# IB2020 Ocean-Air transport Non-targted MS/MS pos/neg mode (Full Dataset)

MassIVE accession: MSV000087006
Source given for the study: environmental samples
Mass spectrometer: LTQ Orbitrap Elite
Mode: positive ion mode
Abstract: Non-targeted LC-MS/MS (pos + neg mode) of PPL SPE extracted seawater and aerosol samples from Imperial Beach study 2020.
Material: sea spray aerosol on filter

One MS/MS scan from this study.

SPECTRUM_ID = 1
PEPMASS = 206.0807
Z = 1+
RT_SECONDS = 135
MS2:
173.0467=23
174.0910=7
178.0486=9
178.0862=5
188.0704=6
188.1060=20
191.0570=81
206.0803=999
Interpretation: Main product ions: 188.0704 C11H10NO2+, 178.0862 C10H12NO2+, 178.0486 C9H8NO3+. C11H12NO3+; most likely C11H11NO3 as [M+H]+. No structure assigned. (p = 0.71)
